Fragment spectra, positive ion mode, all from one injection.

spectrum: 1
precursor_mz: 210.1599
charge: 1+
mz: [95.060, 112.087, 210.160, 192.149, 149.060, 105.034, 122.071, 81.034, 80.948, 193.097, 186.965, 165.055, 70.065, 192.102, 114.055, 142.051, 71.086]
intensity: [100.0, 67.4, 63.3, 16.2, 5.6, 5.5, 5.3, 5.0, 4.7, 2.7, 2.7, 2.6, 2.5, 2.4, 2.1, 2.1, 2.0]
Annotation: Ion C11H20N3O+, likely [M+H]+ of C11H19N3O; structure open. Likely class: Fatty Acyls. Estimated probability 0.97. Retention time: 1.7 min.
Peak formulas, by exact mass: 81.034 C5H5O+; 95.060 C5H7N2+; 105.034 C7H5O+; 112.087 C5H10N3+; 122.071 C6H8N3+; 192.149 C11H18N3+; 210.160 C11H20N3O+ (precursor)

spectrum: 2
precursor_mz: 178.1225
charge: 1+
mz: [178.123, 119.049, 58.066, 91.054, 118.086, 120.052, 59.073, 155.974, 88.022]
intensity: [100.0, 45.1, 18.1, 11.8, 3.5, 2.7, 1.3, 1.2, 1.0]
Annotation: Ion formula C11H16NO+; adduct and structure open. Estimated probability 1.00. Retention time: 1.8 min.
Possible structures for C11H16NO [M]+ (probability): (3-formylphenyl)methyl-trimethylazanium, C[N+](C)(C)Cc1cccc(C=O)c1 (0.34); (2-formylphenyl)methyl-trimethylazanium, C[N+](C)(C)Cc1ccccc1C=O (0.27); trimethyl(phenacyl)azanium, C[N+](C)(C)CC(=O)c1ccccc1 (0.16); (4-formylphenyl)methyl-trimethylazanium, C[N+](C)(C)Cc1ccc(C=O)cc1 (0.04); something else (0.19)
Peak formulas, by exact mass: 58.066 C3H8N+; 91.054 C7H7+; 119.049 C8H7O+; 178.123 C11H16NO+ (precursor)

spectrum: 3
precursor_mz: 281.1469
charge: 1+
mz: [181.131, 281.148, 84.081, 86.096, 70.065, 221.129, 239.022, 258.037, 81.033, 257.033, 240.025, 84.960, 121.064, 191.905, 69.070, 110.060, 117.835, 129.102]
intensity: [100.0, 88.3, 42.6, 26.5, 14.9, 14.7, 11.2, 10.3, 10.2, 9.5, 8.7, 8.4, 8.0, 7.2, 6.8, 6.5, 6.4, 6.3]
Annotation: Ion C12H22N2NaO4+, likely [M+Na]+ of C12H22N2O4; structure open. Likely class: Carboxylic acids and derivatives. Another ion of the same compound would help confirm this. Estimated probability 0.93. Retention time: 1.5 min.
Peak formulas, by exact mass: 69.070 C5H9+; 70.065 C4H8N+; 81.033 C5H5O+; 84.081 C5H10N+; 86.096 C5H12N+; 110.060 C6H8NO+; 121.064 C8H9O+; 129.102 C6H13N2O+; 181.131 C8H18N2NaO+; 221.129 C12H17N2O2+; 281.148 C12H22N2NaO4+ (precursor)

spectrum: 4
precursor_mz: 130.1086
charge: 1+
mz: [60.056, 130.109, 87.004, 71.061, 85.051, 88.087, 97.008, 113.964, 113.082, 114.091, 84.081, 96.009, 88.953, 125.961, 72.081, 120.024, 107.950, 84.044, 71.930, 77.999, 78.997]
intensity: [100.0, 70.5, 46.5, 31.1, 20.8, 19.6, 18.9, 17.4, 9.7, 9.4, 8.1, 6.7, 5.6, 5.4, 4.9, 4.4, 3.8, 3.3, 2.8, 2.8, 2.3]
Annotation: Ion C4H12N5+, likely [M+H]+ of C4H11N5; structure open. Likely class: Organonitrogen compounds. Estimated probability 0.97. Retention time: 1.6 min.
Peak formulas, by exact mass: 71.061 C3H7N2+; 88.087 C3H10N3+; 113.082 C4H9N4+; 130.109 C4H12N5+ (precursor)

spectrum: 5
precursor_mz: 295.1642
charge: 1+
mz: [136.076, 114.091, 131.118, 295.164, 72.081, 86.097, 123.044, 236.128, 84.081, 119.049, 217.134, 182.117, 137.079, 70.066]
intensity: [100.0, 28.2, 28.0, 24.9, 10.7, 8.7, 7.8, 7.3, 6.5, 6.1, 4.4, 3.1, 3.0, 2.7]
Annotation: Ion C15H23N2O4+, likely [M+H]+ of C15H22N2O4; structure open. Likely class: Carboxylic acids and derivatives. Estimated probability 0.98. Retention time: 1.8 min.
Possible structures for C15H22N2O4 [M+H]+ (probability): 2-(6-aminohexanoylamino)-3-(4-hydroxyphenyl)propanoic acid, NCCCCCC(=O)NC(Cc1ccc(O)cc1)C(=O)O (0.44); H-Tyr-Ile-OH, CCC(C)C(NC(=O)C(N)Cc1ccc(O)cc1)C(=O)O (0.03); CC(=O)NCCCCNC(Cc1ccc(O)cc1)C(=O)O (in silico) (0.03); something else (0.50)
Peak formulas, by exact mass: 72.081 C4H10N+; 84.081 C5H10N+; 86.097 C5H12N+; 114.091 C6H12NO+; 119.049 C8H7O+; 123.044 C7H7O2+; 131.118 C6H15N2O+; 136.076 C8H10NO+; 217.134 C13H17N2O+; 236.128 C13H18NO3+; 295.164 C15H23N2O4+ (precursor)

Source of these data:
Organism or sample type: Homo sapiens
Instrument: Q Exactive
Material: stool
Method: C18 RP UHPLC positive, Q Exactive
Treatment: stored dry (no buffer)
Project: Neurogerm Core buffer-stored samples.
Keywords: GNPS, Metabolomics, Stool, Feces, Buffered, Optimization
